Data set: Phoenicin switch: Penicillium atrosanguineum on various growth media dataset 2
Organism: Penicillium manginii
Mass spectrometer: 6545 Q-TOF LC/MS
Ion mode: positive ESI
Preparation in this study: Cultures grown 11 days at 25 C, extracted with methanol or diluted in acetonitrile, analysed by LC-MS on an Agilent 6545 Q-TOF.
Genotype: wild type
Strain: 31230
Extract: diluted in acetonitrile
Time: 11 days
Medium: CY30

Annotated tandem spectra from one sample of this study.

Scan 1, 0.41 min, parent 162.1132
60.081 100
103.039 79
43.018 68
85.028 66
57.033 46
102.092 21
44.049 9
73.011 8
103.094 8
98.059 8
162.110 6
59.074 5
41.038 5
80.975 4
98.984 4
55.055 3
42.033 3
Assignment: The ion is C7H16NO3+. Likely class: Organonitrogen compounds.
Peak assignments: 41.038 = C3H5+ loss of C4H11NO3; 43.018 = C2H3O+ loss of C5H13NO2; 44.049 = C2H6N+ loss of C5H10O3; 57.033 = C3H5O+ loss of C4H11NO2; 60.081 = C3H10N+ loss of C4H6O3; 85.028 = C4H5O2+ loss of C3H11NO; 98.059 = C5H8NO+ loss of C2H8O2; 102.092 = C5H12NO+ loss of C2H4O2; 103.039 = C4H7O3+ loss of C3H9N; 162.110 = precursor

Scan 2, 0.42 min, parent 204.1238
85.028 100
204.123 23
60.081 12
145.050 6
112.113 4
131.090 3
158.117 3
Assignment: The ion is C9H18NO4+. Likely class: Carboxylic acids and derivatives.
Peak assignments: 60.081 = C3H10N+ loss of C6H8O4; 85.028 = C4H5O2+ loss of C5H13NO2; 145.050 = C6H9O4+ loss of C3H9N; 204.123 = precursor

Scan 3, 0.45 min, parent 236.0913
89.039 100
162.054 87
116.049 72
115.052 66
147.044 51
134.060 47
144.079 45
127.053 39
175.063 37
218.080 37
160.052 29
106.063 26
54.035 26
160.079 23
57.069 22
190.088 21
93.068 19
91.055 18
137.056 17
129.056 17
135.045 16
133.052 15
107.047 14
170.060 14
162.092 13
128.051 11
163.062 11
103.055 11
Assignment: Ion C12H14NO4+, likely [M+H]+ of C12H13NO4; structure open.
Possible structures for C12H13NO4 [M+H]+ (probability): O=C(O)CCC1=NCCc2cc(O)c(O)cc21 (in silico), p=0.14; other, p=0.86
Peak assignments: 54.035 = C3H4N+ loss of C9H10O4; 57.069 = C4H9+ loss of C8H5NO4; 89.039 = C7H5+ loss of C5H9NO4; 91.055 = C7H7+ loss of C5H7NO4; 93.068 = C7H9+ loss of C5H5NO4; 103.055 = C8H7+ loss of C4H7NO4; 107.047 = C7H7O+ loss of C5H7NO3; 115.052 = C9H7+ loss of C3H7NO4; 116.049 = C8H6N+ loss of C4H8O4; 127.053 = C10H7+ loss of C2H7NO4; 128.051 = C9H6N+ loss of C3H8O4; 129.056 = C6H9O3+ loss of C6H5NO; 134.060 = C8H8NO+ loss of C4H6O3; 135.045 = C8H7O2+ loss of C4H7NO2; 144.079 = C10H10N+ loss of C2H4O4; 147.044 = C9H7O2+ loss of C3H7NO2; 162.054 = C9H8NO2+ loss of C3H6O2; 162.092 = C10H12NO+ loss of C2H2O3; 170.060 = C11H8NO+ loss of CH6O3; 218.080 = C12H12NO3+ loss of H2O

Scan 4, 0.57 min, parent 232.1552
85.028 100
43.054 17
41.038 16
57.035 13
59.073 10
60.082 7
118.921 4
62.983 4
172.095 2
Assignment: The ion is C11H22NO4+. Likely class: Fatty Acyls.
Peak assignments: 41.038 = C3H5+ loss of C8H17NO4; 43.054 = C3H7+ loss of C8H15NO4; 57.035 = C3H5O+ loss of C8H17NO3; 60.082 = C3H10N+ loss of C8H12O4; 85.028 = C4H5O2+ loss of C7H17NO2

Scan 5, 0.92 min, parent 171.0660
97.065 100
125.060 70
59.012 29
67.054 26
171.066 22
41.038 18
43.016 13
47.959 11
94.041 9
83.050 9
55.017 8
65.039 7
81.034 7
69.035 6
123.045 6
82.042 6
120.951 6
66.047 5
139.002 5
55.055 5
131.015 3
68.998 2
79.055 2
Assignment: Ion C8H11O4+, likely [M+H]+ of C8H10O4; structure open.
Possible structures for C8H10O4 [M+H]+ (probability): 5-hydroxy-4-methoxy-5-prop-1-en-2-ylfuran-2-one, C=C(C)C1(O)OC(=O)C=C1OC, p=0.18; 5-(hydroxymethyl)-4-methoxy-6-methylpyran-2-one, COc1cc(=O)oc(C)c1CO, p=0.18; Pyrenocine R, COc1cc(=O)oc(CO)c1C, p=0.09; Xylaripyrone A, COc1cc(CO)oc(=O)c1C, p=0.04; other, p=0.51
Peak assignments: 41.038 = C3H5+ loss of C5H6O4; 43.016 = C2H3O+ loss of C6H8O3; 55.017 = C3H3O+ loss of C5H8O3; 55.055 = C4H7+ loss of C4H4O4; 59.012 = C2H3O2+ loss of C6H8O2; 65.039 = C5H5+ loss of C3H6O4; 67.054 = C5H7+ loss of C3H4O4; 69.035 = C4H5O+ loss of C4H6O3; 81.034 = C5H5O+ loss of C3H6O3; 83.050 = C5H7O+ loss of C3H4O3; 97.065 = C6H9O+ loss of C2H2O3; 123.045 = C7H7O2+ loss of CH4O2; 125.060 = C7H9O2+ loss of CH2O2; 171.066 = precursor

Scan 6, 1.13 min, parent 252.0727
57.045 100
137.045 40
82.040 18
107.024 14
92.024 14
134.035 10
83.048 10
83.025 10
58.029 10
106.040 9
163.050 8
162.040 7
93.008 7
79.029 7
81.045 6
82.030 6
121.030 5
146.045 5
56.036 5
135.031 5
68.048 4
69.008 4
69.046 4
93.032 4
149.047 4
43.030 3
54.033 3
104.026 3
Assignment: Ion C9H10N5O4+, likely [M+H]+ of C9H9N5O4; structure open.
Peak assignments: 57.045 = C2H5N2+ loss of C7H5N3O4; 58.029 = C2H4NO+ loss of C7H6N4O3; 68.048 = C4H6N+ loss of C5H4N4O4; 69.008 = C2HN2O+ loss of C7H9N3O3; 79.029 = C4H3N2+ loss of C5H7N3O4; 81.045 = C4H5N2+ loss of C5H5N3O4; 82.030 = C4H4NO+ loss of C5H6N4O3; 82.040 = C3H4N3+ loss of C6H6N2O4; 83.025 = C3H3N2O+ loss of C6H7N3O3; 83.048 = C5H7O+ loss of C4H3N5O3; 92.024 = C4H2N3+ loss of C5H8N2O4; 93.008 = C4HN2O+ loss of C5H9N3O3; 106.040 = C5H4N3+ loss of C4H6N2O4; 107.024 = C5H3N2O+ loss of C4H7N3O3; 134.035 = C6H4N3O+ loss of C3H6N2O3; 137.045 = C5H5N4O+ loss of C4H5NO3; 162.040 = C6H4N5O+ loss of C3H6O3; 163.050 = C8H7N2O2+ loss of CH3N3O2

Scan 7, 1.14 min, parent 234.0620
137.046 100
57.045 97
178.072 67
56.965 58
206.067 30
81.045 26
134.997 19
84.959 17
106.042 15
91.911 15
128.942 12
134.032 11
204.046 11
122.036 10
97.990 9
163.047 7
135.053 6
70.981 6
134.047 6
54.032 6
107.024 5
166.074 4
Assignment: The ion is C9H8N5O3+. This ion alone may not settle the call.
Peak assignments: 54.032 = C3H4N+ loss of C6H4N4O3; 81.045 = C4H5N2+ loss of C5H3N3O3; 107.024 = C5H3N2O+ loss of C4H5N3O2; 122.036 = C5H4N3O+ loss of C4H4N2O2; 134.047 = C5H4N5+ loss of C4H4O3; 137.046 = C5H5N4O+ loss of C4H3NO2; 178.072 = C7H8N5O+ loss of C2O2; 206.067 = C8H8N5O2+ loss of CO

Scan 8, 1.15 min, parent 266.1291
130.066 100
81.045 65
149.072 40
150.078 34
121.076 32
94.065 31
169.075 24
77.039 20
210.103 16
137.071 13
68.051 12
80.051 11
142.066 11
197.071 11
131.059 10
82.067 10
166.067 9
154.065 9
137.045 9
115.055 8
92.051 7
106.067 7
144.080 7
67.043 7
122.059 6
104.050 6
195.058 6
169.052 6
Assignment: Ion C16H16N3O+, likely [M+H]+ of C16H15N3O; structure open.
Peak assignments: 68.051 = C4H6N+ loss of C12H10N2O; 77.039 = C6H5+ loss of C10H11N3O; 80.051 = C5H6N+ loss of C11H10N2O; 81.045 = C4H5N2+ loss of C12H11NO; 92.051 = C6H6N+ loss of C10H10N2O; 94.065 = C6H8N+ loss of C10H8N2O; 104.050 = C7H6N+ loss of C9H10N2O; 106.067 = C7H8N+ loss of C9H8N2O; 115.055 = C9H7+ loss of C7H9N3O; 121.076 = C7H9N2+ loss of C9H7NO; 122.059 = C7H8NO+ loss of C9H8N2; 130.066 = C9H8N+ loss of C7H8N2O; 131.059 = C8H7N2+ loss of C8H9NO; 137.071 = C7H9N2O+ loss of C9H7N; 142.066 = C10H8N+ loss of C6H8N2O; 144.080 = C10H10N+ loss of C6H6N2O; 149.072 = C8H9N2O+ loss of C8H7N; 154.065 = C11H8N+ loss of C5H8N2O; 169.075 = C11H9N2+ loss of C5H7NO; 197.071 = C12H9N2O+ loss of C4H7N

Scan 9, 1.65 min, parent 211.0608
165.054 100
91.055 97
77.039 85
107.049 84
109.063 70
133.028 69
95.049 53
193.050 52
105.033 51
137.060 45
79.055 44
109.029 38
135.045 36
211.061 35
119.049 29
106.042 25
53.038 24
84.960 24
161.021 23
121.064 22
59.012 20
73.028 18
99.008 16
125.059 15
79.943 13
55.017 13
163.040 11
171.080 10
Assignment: Tentative composition C10H11O5+.
Peak assignments: 53.038 = C4H5+ loss of C6H6O5; 55.017 = C3H3O+ loss of C7H8O4; 59.012 = C2H3O2+ loss of C8H8O3; 73.028 = C3H5O2+ loss of C7H6O3; 77.039 = C6H5+ loss of C4H6O5; 79.055 = C6H7+ loss of C4H4O5; 91.055 = C7H7+ loss of C3H4O5; 95.049 = C6H7O+ loss of C4H4O4; 99.008 = C4H3O3+ loss of C6H8O2; 105.033 = C7H5O+ loss of C3H6O4; 107.049 = C7H7O+ loss of C3H4O4; 109.029 = C6H5O2+ loss of C4H6O3; 109.063 = C7H9O+ loss of C3H2O4; 119.049 = C8H7O+ loss of C2H4O4; 121.064 = C8H9O+ loss of C2H2O4; 125.059 = C7H9O2+ loss of C3H2O3; 133.028 = C8H5O2+ loss of C2H6O3; 135.045 = C8H7O2+ loss of C2H4O3; 137.060 = C8H9O2+ loss of C2H2O3; 163.040 = C9H7O3+ loss of CH4O2; 165.054 = C9H9O3+ loss of CH2O2; 193.050 = C10H9O4+ loss of H2O; 211.061 = precursor

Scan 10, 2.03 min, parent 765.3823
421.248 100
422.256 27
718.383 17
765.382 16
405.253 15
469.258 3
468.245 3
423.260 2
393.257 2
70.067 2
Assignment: No confident match or formula.

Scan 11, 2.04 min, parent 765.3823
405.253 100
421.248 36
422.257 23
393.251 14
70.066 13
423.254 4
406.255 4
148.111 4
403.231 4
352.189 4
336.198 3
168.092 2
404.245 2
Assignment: Unassigned.

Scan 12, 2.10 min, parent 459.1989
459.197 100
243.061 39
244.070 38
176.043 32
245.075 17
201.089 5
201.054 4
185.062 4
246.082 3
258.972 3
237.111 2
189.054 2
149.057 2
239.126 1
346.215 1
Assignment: Ion C23H32NaO8+, likely [M+Na]+ of C23H32O8; structure open.
Possible structures for C23H32O8 [M+Na]+ (probability): 10,11-dihydroxy-citreoviridin, COc1cc(=O)oc(C=CC=CC(O)C(O)C(C)=CC2(C)OC(C)C(C)(O)C2O)c1C, p=0.48; CCC1OC2(C)C(O)C(CC(O)C=CC=Cc3oc(=O)cc(OC)c3C)OC1(C)C2O, p=0.10; other, p=0.42
Peak assignments: 149.057 = C7H10NaO2+; 243.061 = C12H12NaO4+; 459.197 = precursor
